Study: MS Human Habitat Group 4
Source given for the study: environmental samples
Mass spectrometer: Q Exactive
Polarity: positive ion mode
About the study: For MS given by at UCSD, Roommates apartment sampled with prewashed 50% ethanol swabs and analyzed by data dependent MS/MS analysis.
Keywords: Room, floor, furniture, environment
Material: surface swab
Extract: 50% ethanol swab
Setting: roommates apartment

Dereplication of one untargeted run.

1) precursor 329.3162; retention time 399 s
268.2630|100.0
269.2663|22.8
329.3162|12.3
Ion C19H41N2O2+, likely [M+H]+ of C19H40N2O2; structure open.
Candidates for C19H40N2O2 [M+H]+, with the chance of each: 42% N,N-dimethyl-3-(tetradecanoylamino)propan-1-amine oxide, CCCCCCCCCCCCCC(=O)NCCC[N+](C)(C)[O-]; 58% something else
Peak formulas, by exact mass: 268.2630 = C17H34NO+ (C2H7NO lost); 329.3162 = C19H41N2O2+ (precursor)

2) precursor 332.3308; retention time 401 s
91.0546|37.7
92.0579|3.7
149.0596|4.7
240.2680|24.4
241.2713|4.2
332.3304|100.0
Composition C23H42N+; not identified further.
Peak formulas, by exact mass: 91.0546 = C7H7+; 240.2680 = C16H34N+ (C7H8 lost); 332.3304 = C23H42N+ (precursor)

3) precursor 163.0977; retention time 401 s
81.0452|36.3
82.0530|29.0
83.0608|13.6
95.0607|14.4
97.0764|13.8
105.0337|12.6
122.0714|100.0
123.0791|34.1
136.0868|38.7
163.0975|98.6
Composition C8H11N4+; not identified further.
Peak formulas, by exact mass: 81.0452 = C4H5N2+ (C4H6N2 lost); 83.0608 = C4H7N2+ (C4H4N2 lost); 95.0607 = C5H7N2+ (C3H4N2 lost); 97.0764 = C5H9N2+ (C3H2N2 lost); 122.0714 = C6H8N3+ (C2H3N lost); 123.0791 = C6H9N3+•; 136.0868 = C7H10N3+ (HCN lost); 163.0975 = C8H11N4+ (precursor)

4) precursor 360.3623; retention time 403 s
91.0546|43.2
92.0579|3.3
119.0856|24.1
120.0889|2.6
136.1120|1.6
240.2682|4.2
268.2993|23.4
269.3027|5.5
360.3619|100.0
Composition C25H46N+; not identified further.
Peak formulas, by exact mass: 91.0546 = C7H7+; 119.0856 = C9H11+; 240.2682 = C16H34N+; 268.2993 = C18H38N+ (C7H8 lost); 360.3619 = C25H46N+ (precursor)

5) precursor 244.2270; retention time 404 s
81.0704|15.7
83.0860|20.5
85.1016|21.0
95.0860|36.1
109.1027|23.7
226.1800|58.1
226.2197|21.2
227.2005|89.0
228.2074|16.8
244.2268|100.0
Composition C14H30NO2+; not identified further.
Peak formulas, by exact mass: 81.0704 = C6H9+; 83.0860 = C6H11+; 85.1016 = C6H13+; 95.0860 = C7H11+; 227.2005 = C14H27O2+ (NH3 lost); 244.2268 = C14H30NO2+ (precursor)

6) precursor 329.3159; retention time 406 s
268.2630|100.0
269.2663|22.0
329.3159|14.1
Ion C19H41N2O2+, likely [M+H]+ of C19H40N2O2; structure open.
Candidates for C19H40N2O2 [M+H]+, with the chance of each: 42% N,N-dimethyl-3-(tetradecanoylamino)propan-1-amine oxide, CCCCCCCCCCCCCC(=O)NCCC[N+](C)(C)[O-]; 58% something else
Peak formulas, by exact mass: 268.2630 = C17H34NO+ (C2H7NO lost); 329.3159 = C19H41N2O2+ (precursor)

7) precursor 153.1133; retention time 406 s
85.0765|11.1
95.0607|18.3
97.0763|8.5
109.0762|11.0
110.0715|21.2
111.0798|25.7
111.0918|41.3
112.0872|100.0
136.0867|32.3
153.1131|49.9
Composition C7H13N4+; not identified further.
Peak formulas, by exact mass: 85.0765 = C4H9N2+ (C3H4N2 lost); 95.0607 = C5H7N2+ (C2H6N2 lost); 97.0763 = C5H9N2+ (C2H4N2 lost); 109.0762 = C6H9N2+ (CH4N2 lost); 110.0715 = C5H8N3+ (C2H5N lost); 111.0918 = C6H11N2+ (CH2N2 lost); 112.0872 = C5H10N3+ (C2H3N lost); 136.0867 = C7H10N3+ (NH3 lost); 153.1131 = C7H13N4+ (precursor)

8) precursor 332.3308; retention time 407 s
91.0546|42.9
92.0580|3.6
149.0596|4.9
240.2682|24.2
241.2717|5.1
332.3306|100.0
Composition C23H42N+; not identified further.
Peak formulas, by exact mass: 91.0546 = C7H7+; 240.2682 = C16H34N+ (C7H8 lost); 332.3306 = C23H42N+ (precursor)

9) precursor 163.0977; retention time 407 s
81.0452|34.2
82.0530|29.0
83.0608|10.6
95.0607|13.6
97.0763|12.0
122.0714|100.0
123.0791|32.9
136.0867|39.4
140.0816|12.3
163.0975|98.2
Composition C8H11N4+; not identified further.
Peak formulas, by exact mass: 81.0452 = C4H5N2+ (C4H6N2 lost); 83.0608 = C4H7N2+ (C4H4N2 lost); 95.0607 = C5H7N2+ (C3H4N2 lost); 97.0763 = C5H9N2+ (C3H2N2 lost); 122.0714 = C6H8N3+ (C2H3N lost); 123.0791 = C6H9N3+•; 136.0867 = C7H10N3+ (HCN lost); 163.0975 = C8H11N4+ (precursor)

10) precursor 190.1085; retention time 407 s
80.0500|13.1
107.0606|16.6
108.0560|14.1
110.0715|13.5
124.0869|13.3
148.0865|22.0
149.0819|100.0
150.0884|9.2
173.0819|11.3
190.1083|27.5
Composition C9H12N5+; not identified further.
Peak formulas, by exact mass: 80.0500 = C5H6N+; 107.0606 = C6H7N2+ (C3H5N3 lost); 108.0560 = C5H6N3+ (C4H6N2 lost); 110.0715 = C5H8N3+ (C4H4N2 lost); 124.0869 = C6H10N3+ (C3H2N2 lost); 148.0865 = C8H10N3+ (CH2N2 lost); 149.0819 = C7H9N4+ (C2H3N lost); 173.0819 = C9H9N4+ (NH3 lost); 190.1083 = C9H12N5+ (precursor)

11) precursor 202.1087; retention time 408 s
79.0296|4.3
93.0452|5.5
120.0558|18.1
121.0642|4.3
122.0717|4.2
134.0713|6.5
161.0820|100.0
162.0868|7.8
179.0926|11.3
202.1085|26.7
Composition C10H12N5+; not identified further.
Peak formulas, by exact mass: 79.0296 = C4H3N2+; 93.0452 = C5H5N2+; 120.0558 = C6H6N3+ (C4H6N2 lost); 122.0717 = C6H8N3+ (C4H4N2 lost); 134.0713 = C7H8N3+ (C3H4N2 lost); 161.0820 = C8H9N4+ (C2H3N lost); 202.1085 = C10H12N5+ (precursor)

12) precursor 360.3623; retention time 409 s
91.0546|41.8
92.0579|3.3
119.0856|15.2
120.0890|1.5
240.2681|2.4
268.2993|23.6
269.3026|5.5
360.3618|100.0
Composition C25H46N+; not identified further.
Peak formulas, by exact mass: 91.0546 = C7H7+; 119.0856 = C9H11+; 240.2681 = C16H34N+; 268.2993 = C18H38N+ (C7H8 lost); 360.3618 = C25H46N+ (precursor)

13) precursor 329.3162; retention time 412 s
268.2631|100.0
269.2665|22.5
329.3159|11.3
Ion C19H41N2O2+, likely [M+H]+ of C19H40N2O2; structure open.
Candidates for C19H40N2O2 [M+H]+, with the chance of each: 42% N,N-dimethyl-3-(tetradecanoylamino)propan-1-amine oxide, CCCCCCCCCCCCCC(=O)NCCC[N+](C)(C)[O-]; 58% something else
Peak formulas, by exact mass: 268.2631 = C17H34NO+ (C2H7NO lost); 329.3159 = C19H41N2O2+ (precursor)

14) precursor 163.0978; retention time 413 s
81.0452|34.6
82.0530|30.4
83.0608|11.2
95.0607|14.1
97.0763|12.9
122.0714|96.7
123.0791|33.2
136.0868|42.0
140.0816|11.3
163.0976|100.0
Composition C8H11N4+; not identified further.
Peak formulas, by exact mass: 81.0452 = C4H5N2+ (C4H6N2 lost); 83.0608 = C4H7N2+ (C4H4N2 lost); 95.0607 = C5H7N2+ (C3H4N2 lost); 97.0763 = C5H9N2+ (C3H2N2 lost); 122.0714 = C6H8N3+ (C2H3N lost); 123.0791 = C6H9N3+•; 136.0868 = C7H10N3+ (HCN lost); 163.0976 = C8H11N4+ (precursor)

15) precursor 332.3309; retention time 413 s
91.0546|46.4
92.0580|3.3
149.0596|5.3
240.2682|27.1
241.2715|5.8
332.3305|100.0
Composition C23H42N+; not identified further.
Peak formulas, by exact mass: 91.0546 = C7H7+; 240.2682 = C16H34N+ (C7H8 lost); 332.3305 = C23H42N+ (precursor)

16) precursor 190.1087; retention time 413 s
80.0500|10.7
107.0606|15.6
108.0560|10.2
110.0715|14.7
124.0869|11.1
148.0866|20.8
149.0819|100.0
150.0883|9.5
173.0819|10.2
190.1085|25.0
Composition C9H12N5+; not identified further.
Peak formulas, by exact mass: 80.0500 = C5H6N+; 107.0606 = C6H7N2+ (C3H5N3 lost); 108.0560 = C5H6N3+ (C4H6N2 lost); 110.0715 = C5H8N3+ (C4H4N2 lost); 124.0869 = C6H10N3+ (C3H2N2 lost); 148.0866 = C8H10N3+ (CH2N2 lost); 149.0819 = C7H9N4+ (C2H3N lost); 173.0819 = C9H9N4+ (NH3 lost); 190.1085 = C9H12N5+ (precursor)

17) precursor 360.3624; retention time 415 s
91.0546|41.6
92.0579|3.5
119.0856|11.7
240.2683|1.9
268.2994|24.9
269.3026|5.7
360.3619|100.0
Composition C25H46N+; not identified further.
Peak formulas, by exact mass: 91.0546 = C7H7+; 119.0856 = C9H11+; 240.2683 = C16H34N+; 268.2994 = C18H38N+ (C7H8 lost); 360.3619 = C25H46N+ (precursor)

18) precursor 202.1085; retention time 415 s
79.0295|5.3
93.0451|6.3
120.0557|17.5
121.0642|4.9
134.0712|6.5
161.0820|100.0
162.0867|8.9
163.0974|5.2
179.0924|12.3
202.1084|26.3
Composition C10H12N5+; not identified further.
Peak formulas, by exact mass: 79.0295 = C4H3N2+; 93.0451 = C5H5N2+; 120.0557 = C6H6N3+ (C4H6N2 lost); 134.0712 = C7H8N3+ (C3H4N2 lost); 161.0820 = C8H9N4+ (C2H3N lost); 163.0974 = C8H11N4+ (C2HN lost); 202.1084 = C10H12N5+ (precursor)

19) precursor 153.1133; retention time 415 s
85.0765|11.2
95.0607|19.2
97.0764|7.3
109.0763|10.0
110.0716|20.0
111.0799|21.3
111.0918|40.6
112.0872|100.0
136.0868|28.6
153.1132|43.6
Composition C7H13N4+; not identified further.
Peak formulas, by exact mass: 85.0765 = C4H9N2+ (C3H4N2 lost); 95.0607 = C5H7N2+ (C2H6N2 lost); 97.0764 = C5H9N2+ (C2H4N2 lost); 109.0763 = C6H9N2+ (CH4N2 lost); 110.0716 = C5H8N3+ (C2H5N lost); 111.0918 = C6H11N2+ (CH2N2 lost); 112.0872 = C5H10N3+ (C2H3N lost); 136.0868 = C7H10N3+ (NH3 lost); 153.1132 = C7H13N4+ (precursor)

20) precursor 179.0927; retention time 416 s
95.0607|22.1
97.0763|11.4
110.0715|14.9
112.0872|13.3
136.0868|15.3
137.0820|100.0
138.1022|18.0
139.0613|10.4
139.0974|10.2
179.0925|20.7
Composition C8H11N4O+; not identified further.
Peak formulas, by exact mass: 95.0607 = C5H7N2+ (C3H4N2O lost); 97.0763 = C5H9N2+ (C3H2N2O lost); 110.0715 = C5H8N3+ (C3H3NO lost); 112.0872 = C5H10N3+ (C3HNO lost); 136.0868 = C7H10N3+ (HNCO lost); 137.0820 = C6H9N4+ (C2H2O lost); 139.0613 = C5H7N4O+ (C3H4 lost); 179.0925 = C8H11N4O+ (precursor)

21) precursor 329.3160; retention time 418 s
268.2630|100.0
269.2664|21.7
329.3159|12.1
Ion C19H41N2O2+, likely [M+H]+ of C19H40N2O2; structure open. Likely class: Fatty Acyls.
Candidates for C19H40N2O2 [M+H]+, with the chance of each: 42% N,N-dimethyl-3-(tetradecanoylamino)propan-1-amine oxide, CCCCCCCCCCCCCC(=O)NCCC[N+](C)(C)[O-]; 58% something else
Peak formulas, by exact mass: 268.2630 = C17H34NO+ (C2H7NO lost); 329.3159 = C19H41N2O2+ (precursor)

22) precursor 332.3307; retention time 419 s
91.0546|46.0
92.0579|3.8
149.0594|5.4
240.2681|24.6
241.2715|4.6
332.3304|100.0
Composition C23H42N+; not identified further.
Peak formulas, by exact mass: 91.0546 = C7H7+; 240.2681 = C16H34N+ (C7H8 lost); 332.3304 = C23H42N+ (precursor)

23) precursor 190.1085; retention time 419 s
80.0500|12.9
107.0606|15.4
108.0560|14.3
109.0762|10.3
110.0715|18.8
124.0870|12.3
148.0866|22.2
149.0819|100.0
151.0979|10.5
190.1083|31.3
Composition C9H12N5+; not identified further.
Peak formulas, by exact mass: 80.0500 = C5H6N+; 107.0606 = C6H7N2+ (C3H5N3 lost); 108.0560 = C5H6N3+ (C4H6N2 lost); 109.0762 = C6H9N2+ (C3H3N3 lost); 110.0715 = C5H8N3+ (C4H4N2 lost); 124.0870 = C6H10N3+ (C3H2N2 lost); 148.0866 = C8H10N3+ (CH2N2 lost); 149.0819 = C7H9N4+ (C2H3N lost); 151.0979 = C7H11N4+ (C2HN lost); 190.1083 = C9H12N5+ (precursor)

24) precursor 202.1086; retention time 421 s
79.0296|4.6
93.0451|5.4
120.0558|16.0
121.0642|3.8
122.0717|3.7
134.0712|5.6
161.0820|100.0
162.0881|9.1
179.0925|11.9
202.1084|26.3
Composition C10H12N5+; not identified further.
Peak formulas, by exact mass: 79.0296 = C4H3N2+; 93.0451 = C5H5N2+; 120.0558 = C6H6N3+ (C4H6N2 lost); 134.0712 = C7H8N3+ (C3H4N2 lost); 161.0820 = C8H9N4+ (C2H3N lost); 202.1084 = C10H12N5+ (precursor)

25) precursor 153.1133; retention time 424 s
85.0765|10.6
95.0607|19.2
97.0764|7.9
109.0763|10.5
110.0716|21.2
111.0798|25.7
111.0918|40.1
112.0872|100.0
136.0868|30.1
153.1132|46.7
Composition C7H13N4+; not identified further.
Peak formulas, by exact mass: 85.0765 = C4H9N2+ (C3H4N2 lost); 95.0607 = C5H7N2+ (C2H6N2 lost); 97.0764 = C5H9N2+ (C2H4N2 lost); 109.0763 = C6H9N2+ (CH4N2 lost); 110.0716 = C5H8N3+ (C2H5N lost); 111.0918 = C6H11N2+ (CH2N2 lost); 112.0872 = C5H10N3+ (C2H3N lost); 136.0868 = C7H10N3+ (NH3 lost); 153.1132 = C7H13N4+ (precursor)

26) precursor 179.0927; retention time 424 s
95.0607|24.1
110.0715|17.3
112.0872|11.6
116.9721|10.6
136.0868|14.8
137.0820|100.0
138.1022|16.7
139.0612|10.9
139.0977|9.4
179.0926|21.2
Composition C8H11N4O+; not identified further.
Peak formulas, by exact mass: 95.0607 = C5H7N2+ (C3H4N2O lost); 110.0715 = C5H8N3+ (C3H3NO lost); 112.0872 = C5H10N3+ (C3HNO lost); 136.0868 = C7H10N3+ (HNCO lost); 137.0820 = C6H9N4+ (C2H2O lost); 139.0612 = C5H7N4O+ (C3H4 lost); 179.0926 = C8H11N4O+ (precursor)

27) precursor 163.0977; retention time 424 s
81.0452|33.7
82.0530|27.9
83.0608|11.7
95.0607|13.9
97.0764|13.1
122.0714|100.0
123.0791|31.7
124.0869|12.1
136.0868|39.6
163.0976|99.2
Composition C8H11N4+; not identified further.
Peak formulas, by exact mass: 81.0452 = C4H5N2+ (C4H6N2 lost); 83.0608 = C4H7N2+ (C4H4N2 lost); 95.0607 = C5H7N2+ (C3H4N2 lost); 97.0764 = C5H9N2+ (C3H2N2 lost); 122.0714 = C6H8N3+ (C2H3N lost); 123.0791 = C6H9N3+•; 124.0869 = C6H10N3+ (C2HN lost); 136.0868 = C7H10N3+ (HCN lost); 163.0976 = C8H11N4+ (precursor)

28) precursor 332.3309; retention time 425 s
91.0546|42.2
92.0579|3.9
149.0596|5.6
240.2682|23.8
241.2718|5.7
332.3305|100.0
Composition C23H42N+; not identified further. Likely class: Benzene and substituted derivatives.
Peak formulas, by exact mass: 91.0546 = C7H7+; 240.2682 = C16H34N+ (C7H8 lost); 332.3305 = C23H42N+ (precursor)

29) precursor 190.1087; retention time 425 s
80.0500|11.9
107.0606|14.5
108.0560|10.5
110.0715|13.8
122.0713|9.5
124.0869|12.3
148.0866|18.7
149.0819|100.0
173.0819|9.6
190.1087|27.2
Composition C9H12N5+; not identified further.
Peak formulas, by exact mass: 80.0500 = C5H6N+; 107.0606 = C6H7N2+ (C3H5N3 lost); 108.0560 = C5H6N3+ (C4H6N2 lost); 110.0715 = C5H8N3+ (C4H4N2 lost); 122.0713 = C6H8N3+ (C3H4N2 lost); 124.0869 = C6H10N3+ (C3H2N2 lost); 148.0866 = C8H10N3+ (CH2N2 lost); 149.0819 = C7H9N4+ (C2H3N lost); 173.0819 = C9H9N4+ (NH3 lost); 190.1087 = C9H12N5+ (precursor)

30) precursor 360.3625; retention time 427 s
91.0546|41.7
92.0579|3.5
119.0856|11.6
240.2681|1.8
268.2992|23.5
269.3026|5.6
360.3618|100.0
[M]+ of C25H46N: Cetalkonium, CCCCCCCCCCCCCCCC[N+](C)(C)Cc1ccccc1, or an isomer much like it.
Candidates for C25H46N [M]+, with the chance of each: 47% Cetalkonium, CCCCCCCCCCCCCCCC[N+](C)(C)Cc1ccccc1; 53% something else
Peak formulas, by exact mass: 91.0546 = C7H7+; 119.0856 = C9H11+; 240.2681 = C16H34N+; 268.2992 = C18H38N+ (C7H8 lost); 360.3618 = C25H46N+ (precursor)

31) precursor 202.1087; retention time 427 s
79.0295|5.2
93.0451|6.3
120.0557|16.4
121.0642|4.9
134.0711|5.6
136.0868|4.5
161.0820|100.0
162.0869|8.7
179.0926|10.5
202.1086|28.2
Composition C10H12N5+; not identified further.
Peak formulas, by exact mass: 79.0295 = C4H3N2+; 93.0451 = C5H5N2+; 120.0557 = C6H6N3+ (C4H6N2 lost); 134.0711 = C7H8N3+ (C3H4N2 lost); 136.0868 = C7H10N3+ (C3H2N2 lost); 161.0820 = C8H9N4+ (C2H3N lost); 202.1086 = C10H12N5+ (precursor)

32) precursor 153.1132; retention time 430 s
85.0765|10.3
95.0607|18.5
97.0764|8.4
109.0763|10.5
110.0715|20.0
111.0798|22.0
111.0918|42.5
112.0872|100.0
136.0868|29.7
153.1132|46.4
Composition C7H13N4+; not identified further.
Peak formulas, by exact mass: 85.0765 = C4H9N2+ (C3H4N2 lost); 95.0607 = C5H7N2+ (C2H6N2 lost); 97.0764 = C5H9N2+ (C2H4N2 lost); 109.0763 = C6H9N2+ (CH4N2 lost); 110.0715 = C5H8N3+ (C2H5N lost); 111.0918 = C6H11N2+ (CH2N2 lost); 112.0872 = C5H10N3+ (C2H3N lost); 136.0868 = C7H10N3+ (NH3 lost); 153.1132 = C7H13N4+ (precursor)

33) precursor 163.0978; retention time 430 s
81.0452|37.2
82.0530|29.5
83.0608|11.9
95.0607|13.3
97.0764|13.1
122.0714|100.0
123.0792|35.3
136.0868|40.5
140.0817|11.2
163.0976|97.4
Composition C8H11N4+; not identified further.
Peak formulas, by exact mass: 81.0452 = C4H5N2+ (C4H6N2 lost); 83.0608 = C4H7N2+ (C4H4N2 lost); 95.0607 = C5H7N2+ (C3H4N2 lost); 97.0764 = C5H9N2+ (C3H2N2 lost); 122.0714 = C6H8N3+ (C2H3N lost); 123.0792 = C6H9N3+•; 136.0868 = C7H10N3+ (HCN lost); 163.0976 = C8H11N4+ (precursor)

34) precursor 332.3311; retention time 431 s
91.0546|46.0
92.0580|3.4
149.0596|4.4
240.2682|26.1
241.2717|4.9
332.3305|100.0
Composition C23H42N+; not identified further. Likely class: Benzene and substituted derivatives.
Peak formulas, by exact mass: 91.0546 = C7H7+; 240.2682 = C16H34N+ (C7H8 lost); 332.3305 = C23H42N+ (precursor)

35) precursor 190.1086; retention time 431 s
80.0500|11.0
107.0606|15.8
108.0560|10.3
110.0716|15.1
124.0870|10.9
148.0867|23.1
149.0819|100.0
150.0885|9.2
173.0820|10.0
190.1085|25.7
Composition C9H12N5+; not identified further.
Peak formulas, by exact mass: 80.0500 = C5H6N+; 107.0606 = C6H7N2+ (C3H5N3 lost); 108.0560 = C5H6N3+ (C4H6N2 lost); 110.0716 = C5H8N3+ (C4H4N2 lost); 124.0870 = C6H10N3+ (C3H2N2 lost); 148.0867 = C8H10N3+ (CH2N2 lost); 149.0819 = C7H9N4+ (C2H3N lost); 173.0820 = C9H9N4+ (NH3 lost); 190.1085 = C9H12N5+ (precursor)

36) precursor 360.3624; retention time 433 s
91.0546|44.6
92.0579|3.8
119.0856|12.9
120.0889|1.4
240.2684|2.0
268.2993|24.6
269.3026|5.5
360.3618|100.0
Composition C25H46N+; not identified further.
Peak formulas, by exact mass: 91.0546 = C7H7+; 119.0856 = C9H11+; 240.2684 = C16H34N+; 268.2993 = C18H38N+ (C7H8 lost); 360.3618 = C25H46N+ (precursor)

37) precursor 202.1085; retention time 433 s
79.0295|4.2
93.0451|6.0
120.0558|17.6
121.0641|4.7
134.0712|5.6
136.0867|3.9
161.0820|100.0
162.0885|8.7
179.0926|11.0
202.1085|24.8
Composition C10H12N5+; not identified further.
Peak formulas, by exact mass: 79.0295 = C4H3N2+; 93.0451 = C5H5N2+; 120.0558 = C6H6N3+ (C4H6N2 lost); 134.0712 = C7H8N3+ (C3H4N2 lost); 161.0820 = C8H9N4+ (C2H3N lost); 202.1085 = C10H12N5+ (precursor)

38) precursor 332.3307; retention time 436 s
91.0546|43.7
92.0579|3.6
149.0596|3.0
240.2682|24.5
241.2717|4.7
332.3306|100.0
Composition C23H42N+; not identified further.
Peak formulas, by exact mass: 91.0546 = C7H7+; 240.2682 = C16H34N+ (C7H8 lost); 332.3306 = C23H42N+ (precursor)
